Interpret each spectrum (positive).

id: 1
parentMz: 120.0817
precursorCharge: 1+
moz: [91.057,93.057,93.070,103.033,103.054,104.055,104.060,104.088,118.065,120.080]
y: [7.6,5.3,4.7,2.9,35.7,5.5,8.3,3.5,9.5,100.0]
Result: Composition C8H10N+; not identified further. Estimated probability 1.00. Retention 0.7 min.
Peak assignments: 93.070 = C7H9+ | 103.054 = C8H7+ | 120.080 = C8H10N+ (precursor)

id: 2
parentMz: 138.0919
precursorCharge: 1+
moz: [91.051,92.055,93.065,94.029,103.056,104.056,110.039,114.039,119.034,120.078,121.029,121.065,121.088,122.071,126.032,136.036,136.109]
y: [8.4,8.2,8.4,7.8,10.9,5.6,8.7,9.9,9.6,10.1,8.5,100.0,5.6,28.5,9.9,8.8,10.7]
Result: Composition C8H12NO+; not identified further. Estimated probability 1.00. Retention 0.5 min.
Peak assignments: 94.029 = C5H4NO+ | 103.056 = C8H7+ | 121.065 = C8H9O+

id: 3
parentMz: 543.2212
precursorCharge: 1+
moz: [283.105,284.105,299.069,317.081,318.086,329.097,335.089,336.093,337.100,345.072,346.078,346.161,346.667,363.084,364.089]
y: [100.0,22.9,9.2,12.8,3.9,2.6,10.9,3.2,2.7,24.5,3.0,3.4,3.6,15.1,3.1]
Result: Composition C28H32N4NaO6+; not identified further. Class: Carboxylic acids and derivatives. Estimated probability 0.98. Retention 1.9 min.

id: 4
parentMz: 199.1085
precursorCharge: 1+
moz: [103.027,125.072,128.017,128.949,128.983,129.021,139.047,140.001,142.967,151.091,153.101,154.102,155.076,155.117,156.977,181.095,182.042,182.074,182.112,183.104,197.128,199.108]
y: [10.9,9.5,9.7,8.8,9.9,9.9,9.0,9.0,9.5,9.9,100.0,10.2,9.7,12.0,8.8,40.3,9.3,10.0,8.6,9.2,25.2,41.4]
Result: Composition C9H15N2O3+; not identified further. Estimated probability 0.93. Retention 0.6 min.
Peak assignments: 125.072 = C6H9N2O+ | 153.101 = C8H13N2O+ | 155.117 = C8H15N2O+ | 181.095 = C9H13N2O2+ | 199.108 = C9H15N2O3+ (precursor)

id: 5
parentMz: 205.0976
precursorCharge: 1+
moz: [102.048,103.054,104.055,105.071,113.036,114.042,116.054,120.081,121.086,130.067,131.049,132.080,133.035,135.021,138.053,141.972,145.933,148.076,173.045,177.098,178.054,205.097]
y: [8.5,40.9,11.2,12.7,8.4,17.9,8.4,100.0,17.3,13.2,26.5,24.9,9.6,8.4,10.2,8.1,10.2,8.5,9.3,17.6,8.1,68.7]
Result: Composition C11H13N2O2+; not identified further. Estimated probability 0.97. Retention 1.8 min.
Possible structures (probability): Glycyl-phenylalanine, NCC(=O)NC(Cc1ccccc1)C(=O)O as [M+H-H2O]+ (0.26) | O=C1CNC(=O)C(Cc2ccccc2)N1 as [M+H]+ (0.06) | none of these (0.68)
Peak assignments: 103.054 = C8H7+ | 105.071 = C8H9+ | 113.036 = C4H5N2O2+ | 120.081 = C8H10N+ | 131.049 = C9H7O+ | 132.080 = C9H10N+ | 138.053 = C7H8NO2+ | 148.076 = C9H10NO+ | 205.097 = C11H13N2O2+ (precursor)

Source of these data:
Organism: Lactobacillus fermentum
Mass spectrometer: maXis
Preparation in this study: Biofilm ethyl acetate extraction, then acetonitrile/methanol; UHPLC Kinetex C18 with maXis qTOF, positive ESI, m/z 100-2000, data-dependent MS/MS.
Material: biofilm extract
Project: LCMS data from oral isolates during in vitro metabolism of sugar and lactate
